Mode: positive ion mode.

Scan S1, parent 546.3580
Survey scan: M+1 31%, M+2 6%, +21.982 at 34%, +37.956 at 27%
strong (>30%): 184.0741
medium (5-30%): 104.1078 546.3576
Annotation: Lipid: LPC 20:3 (C28H52NO7P, [M+H]+). Retention 1.9 min. Energy setting: 25.
Annotated peaks: 546.3576 C28H53NO7P+ precursor | 184.0741 C5H15NO4P+ | 104.1078 C5H14NO+

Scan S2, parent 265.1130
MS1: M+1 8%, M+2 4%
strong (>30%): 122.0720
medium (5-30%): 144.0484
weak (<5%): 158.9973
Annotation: Ion formula C12H17N4OS+; adduct and structure open. Likely class: Diazines. Estimated probability 1.00. Retention 1.9 min. Energy setting: 25.
Annotated peaks: 144.0484 C6H10NOS+ | 122.0720 C6H8N3+

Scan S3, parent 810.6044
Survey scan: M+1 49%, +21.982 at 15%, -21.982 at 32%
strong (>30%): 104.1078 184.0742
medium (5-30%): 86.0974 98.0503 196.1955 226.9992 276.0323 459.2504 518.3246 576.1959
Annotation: Fragments are those of a phosphatidylcholine. Mass fits PC 38:4, C46H84NO8P, as [M+H]+. Retention 2.0 min. Energy setting: 25.
Annotated peaks: 184.0742 C5H15NO4P+ | 104.1078 C5H14NO+ | 86.0974 C5H12N+

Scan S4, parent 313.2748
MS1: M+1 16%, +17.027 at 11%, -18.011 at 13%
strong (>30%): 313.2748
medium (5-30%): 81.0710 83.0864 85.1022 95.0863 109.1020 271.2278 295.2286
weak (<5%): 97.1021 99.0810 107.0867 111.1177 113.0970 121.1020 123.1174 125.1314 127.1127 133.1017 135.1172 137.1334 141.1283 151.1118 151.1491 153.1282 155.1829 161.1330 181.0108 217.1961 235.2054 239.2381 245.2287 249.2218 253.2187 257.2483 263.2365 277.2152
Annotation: Ion formula C19H37O3+; adduct and structure open. Possibly formed in the source. Estimated probability 0.99. Retention 2.2 min. Energy setting: 25.
Annotated peaks: 313.2748 C19H37O3+ precursor | 253.2187 C16H29O2+ (loss of C3H8O) | 245.2287 C18H29+ (loss of CH8O3) | 239.2381 C16H31O+ (loss of C3H6O2) | 217.1961 C16H25+ (loss of C3H12O3) | 161.1330 C12H17+ | 153.1282 C10H17O+ | 151.1491 C11H19+ | 141.1283 C9H17O+ | 137.1334 C10H17+ | 135.1172 C10H15+ | 133.1017 C10H13+ | 127.1127 C8H15O+ | 123.1174 C9H15+ | 121.1020 C9H13+ | 113.0970 C7H13O+ | 111.1177 C8H15+ | 109.1020 C8H13+ | 107.0867 C8H11+ | 99.0810 C6H11O+ | 97.1021 C7H13+ | 95.0863 C7H11+ | 85.1022 C6H13+ | 83.0864 C6H11+ | 81.0710 C6H9+

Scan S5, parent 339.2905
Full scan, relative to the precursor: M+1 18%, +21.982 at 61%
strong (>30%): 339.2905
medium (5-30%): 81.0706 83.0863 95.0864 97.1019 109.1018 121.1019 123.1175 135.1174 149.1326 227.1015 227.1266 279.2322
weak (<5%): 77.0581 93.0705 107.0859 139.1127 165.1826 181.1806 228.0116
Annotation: Ion formula C21H39O3+; adduct and structure open. Likely class: Glycerolipids. Estimated probability 1.00. Retention 1.7 min. Energy setting: 25.
Annotated peaks: 339.2905 C21H39O3+ precursor | 139.1127 C9H15O+ | 135.1174 C10H15+ | 123.1175 C9H15+ | 121.1019 C9H13+ | 109.1018 C8H13+ | 107.0859 C8H11+ | 97.1019 C7H13+ | 95.0864 C7H11+ | 93.0705 C7H9+ | 83.0863 C6H11+ | 81.0706 C6H9+

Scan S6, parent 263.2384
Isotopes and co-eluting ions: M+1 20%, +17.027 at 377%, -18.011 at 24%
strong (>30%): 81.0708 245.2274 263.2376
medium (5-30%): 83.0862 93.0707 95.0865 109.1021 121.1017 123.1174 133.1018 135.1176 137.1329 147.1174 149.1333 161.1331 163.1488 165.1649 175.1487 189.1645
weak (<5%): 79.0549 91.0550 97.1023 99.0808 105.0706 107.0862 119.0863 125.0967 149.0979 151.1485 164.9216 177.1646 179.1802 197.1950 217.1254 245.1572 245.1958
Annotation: Ion formula C18H31O+; adduct and structure open. Likely class: Fatty Acyls. Estimated probability 1.00. Retention 2.6 min. Energy setting: 25.
Annotated peaks: 263.2376 C18H31O+ precursor | 245.2274 C18H29+ (loss of H2O) | 189.1645 C14H21+ (loss of C4H10O) | 179.1802 C13H23+ (loss of C5H8O) | 177.1646 C13H21+ (loss of C5H10O) | 175.1487 C13H19+ (loss of C5H12O) | 165.1649 C12H21+ (loss of C6H10O) | 163.1488 C12H19+ | 161.1331 C12H17+ | 151.1485 C11H19+ | 149.1333 C11H17+ | 149.0979 C10H13O+ | 147.1174 C11H15+ | 137.1329 C10H17+ | 135.1176 C10H15+ | 133.1018 C10H13+ | 125.0967 C8H13O+ | 123.1174 C9H15+ | 121.1017 C9H13+ | 119.0863 C9H11+ | 109.1021 C8H13+ | 107.0862 C8H11+ | 105.0706 C8H9+ | 99.0808 C6H11O+ | 97.1023 C7H13+ | 95.0865 C7H11+ | 93.0707 C7H9+ | 91.0550 C7H7+ | 83.0862 C6H11+ | 81.0708 C6H9+ | 79.0549 C6H7+

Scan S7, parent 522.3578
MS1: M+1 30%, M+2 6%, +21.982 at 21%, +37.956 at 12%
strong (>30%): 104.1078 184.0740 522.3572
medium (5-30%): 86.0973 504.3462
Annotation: Lipid: LPC 18:1 (C26H52NO7P, [M+H]+). Retention 2.2 min. Energy setting: 25.
Annotated peaks: 522.3572 C26H53NO7P+ precursor | 184.0740 C5H15NO4P+ | 104.1078 C5H14NO+ | 86.0973 C5H12N+

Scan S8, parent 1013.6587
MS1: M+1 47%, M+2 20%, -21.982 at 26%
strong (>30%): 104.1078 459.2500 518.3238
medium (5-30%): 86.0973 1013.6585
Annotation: Ion formula C48H100N2NaO14P2+; adduct and structure open. Likely class: Glycerophospholipids. Estimated probability 0.99. Retention 2.0 min. Energy setting: 25.
Annotated peaks: 1013.6585 C48H100N2NaO14P2+ precursor | 104.1078 C5H14NO+ | 86.0973 C5H12N+

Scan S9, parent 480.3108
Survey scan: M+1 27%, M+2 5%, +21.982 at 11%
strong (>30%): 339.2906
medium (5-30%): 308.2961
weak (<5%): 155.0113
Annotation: lysophosphatidylethanolamine; LPE 18:1; C23H46NO7P; [M+H]+. Retention 2.3 min. Energy setting: 25.
Annotated peaks: 308.2961 C20H38NO+ | 155.0113 C3H8O5P+

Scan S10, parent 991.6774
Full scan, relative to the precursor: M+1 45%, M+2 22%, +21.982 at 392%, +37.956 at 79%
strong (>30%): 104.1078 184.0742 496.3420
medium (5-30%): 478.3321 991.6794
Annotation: Ion formula C48H101N2O14P2+; adduct and structure open. Likely class: Glycerophospholipids. Estimated probability 0.99. Retention 2.1 min. Energy setting: 25.
Annotated peaks: 991.6794 C48H101N2O14P2+ precursor | 478.3321 C24H49NO6P+ | 184.0742 C5H15NO4P+ | 104.1078 C5H14NO+

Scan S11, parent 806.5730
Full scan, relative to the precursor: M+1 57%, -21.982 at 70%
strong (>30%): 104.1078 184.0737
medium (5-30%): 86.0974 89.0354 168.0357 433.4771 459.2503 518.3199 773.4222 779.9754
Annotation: Level 3: PC 38:6 | C46H80NO8P | [M+H]+. Retention 2.0 min. Energy setting: 25.
Annotated peaks: 518.3199 C30H47O5P+• | 184.0737 C9H12O4+• | 104.1078 C5H14NO+ | 86.0974 C5H12N+

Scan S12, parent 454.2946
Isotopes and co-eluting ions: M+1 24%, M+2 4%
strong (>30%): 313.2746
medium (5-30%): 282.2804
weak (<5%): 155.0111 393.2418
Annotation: LPE 16:0, C21H44NO7P, [M+H]+; lysophosphatidylethanolamine by its class-specific fragments. The spectrum gives chain length, not branching or attachment site. Retention 2.2 min. Energy setting: 25.
Annotated peaks: 393.2418 C19H38O6P+ (loss of C2H7NO) | 282.2804 C18H36NO+ | 155.0111 C3H8O5P+

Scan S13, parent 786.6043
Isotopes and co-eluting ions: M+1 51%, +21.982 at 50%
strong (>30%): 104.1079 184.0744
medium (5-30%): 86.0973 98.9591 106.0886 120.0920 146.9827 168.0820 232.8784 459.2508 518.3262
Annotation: Ion formula C44H85NO8P+; adduct and structure open. Likely class: Glycerophospholipids. Estimated probability 1.00. Retention 2.0 min. Energy setting: 25.
Annotated peaks: 184.0744 C5H15NO4P+ | 168.0820 C12H10N+ | 104.1079 C5H14NO+ | 86.0973 C5H12N+

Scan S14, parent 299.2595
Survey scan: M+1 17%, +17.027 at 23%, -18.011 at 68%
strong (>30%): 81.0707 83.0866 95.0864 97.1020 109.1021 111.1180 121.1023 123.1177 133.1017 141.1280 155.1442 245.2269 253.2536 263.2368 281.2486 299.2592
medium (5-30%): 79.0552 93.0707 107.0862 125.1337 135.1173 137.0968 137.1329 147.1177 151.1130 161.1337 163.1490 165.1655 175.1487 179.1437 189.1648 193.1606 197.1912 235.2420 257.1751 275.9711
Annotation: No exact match. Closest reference: FA 18:2 ([M+H]+ 281.2475), shifted by +18.0106 (+H2O). Ion formula C18H35O3+. Reads as water added: a hydrated form, or a less dehydrated ion of the same compound. The scaffold is a hypothesis. Retention 2.5 min. Energy setting: 25.
Annotated peaks: 299.2592 C18H35O3+ precursor | 197.1912 C13H25O+ | 165.1655 C12H21+ | 163.1490 C12H19+ | 161.1337 C12H17+ | 155.1442 C10H19O+ | 151.1130 C10H15O+ | 147.1177 C11H15+ | 141.1280 C9H17O+ | 137.1329 C10H17+ | 137.0968 C9H13O+ | 135.1173 C10H15+ | 133.1017 C10H13+ | 125.1337 C9H17+ | 123.1177 C9H15+ | 121.1023 C9H13+ | 111.1180 C8H15+ | 109.1021 C8H13+ | 107.0862 C8H11+ | 97.1020 C7H13+ | 95.0864 C7H11+ | 93.0707 C7H9+ | 83.0866 C6H11+ | 81.0707 C6H9+

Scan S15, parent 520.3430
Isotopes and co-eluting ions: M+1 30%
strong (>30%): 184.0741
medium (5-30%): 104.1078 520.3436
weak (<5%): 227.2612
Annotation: Lipid: LPC 18:2 (C26H50NO7P, [M+H]+). Retention 2.6 min. Energy setting: 25.
Annotated peaks: 520.3436 C26H51NO7P+ precursor | 184.0741 C5H15NO4P+ | 104.1078 C5H14NO+

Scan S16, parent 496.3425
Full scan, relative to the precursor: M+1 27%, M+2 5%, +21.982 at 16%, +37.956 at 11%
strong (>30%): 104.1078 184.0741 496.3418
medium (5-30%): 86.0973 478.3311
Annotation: Fragments are those of a lysophosphatidylcholine. Mass fits LPC 16:0, C24H50NO7P, as [M+H]+. Retention 2.1 min. Energy setting: 25.
Annotated peaks: 496.3418 C24H51NO7P+ precursor | 184.0741 C5H15NO4P+ | 104.1078 C5H14NO+ | 86.0973 C5H12N+

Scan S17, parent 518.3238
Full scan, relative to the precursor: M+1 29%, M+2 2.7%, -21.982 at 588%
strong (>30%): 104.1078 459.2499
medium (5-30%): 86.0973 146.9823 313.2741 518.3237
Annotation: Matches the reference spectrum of LPC 16:0: C24H50NO7P, ion [M+Na]+. Branching and the place of the chain on the backbone are not determined. Belongs to lysophosphatidylcholine. Retention 2.1 min. Energy setting: 25.
Annotated peaks: 518.3237 C24H50NNaO7P+ precursor | 146.9823 C2H5NaO4P+ | 104.1078 C5H14NO+ | 86.0973 C5H12N+

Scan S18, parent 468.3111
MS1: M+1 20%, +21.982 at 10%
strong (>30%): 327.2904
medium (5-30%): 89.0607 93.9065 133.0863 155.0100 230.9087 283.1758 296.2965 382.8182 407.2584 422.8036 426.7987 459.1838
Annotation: [M+H]+ of LPE 17:0, C22H46NO7P (rule-based lipid annotation). The spectrum gives chain length, not branching or attachment site. Retention 2.5 min. Energy setting: 25.
Annotated peaks: 407.2584 C20H40O6P+ (loss of C2H7NO) | 296.2965 C19H38NO+ | 133.0863 C6H13O3+ | 89.0607 C4H9O2+

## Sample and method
Organism or sample type: Mus musculus
Acquired on: Thermo Q Exactive Plus Orbitrap
Study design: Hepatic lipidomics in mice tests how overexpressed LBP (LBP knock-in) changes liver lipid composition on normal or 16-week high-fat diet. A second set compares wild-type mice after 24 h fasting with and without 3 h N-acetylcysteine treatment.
Treatment: normal diet
Material: liver
Genotype: wild type
Method: positive mode, reversed phase C18
Time: 16 weeks
Dataset: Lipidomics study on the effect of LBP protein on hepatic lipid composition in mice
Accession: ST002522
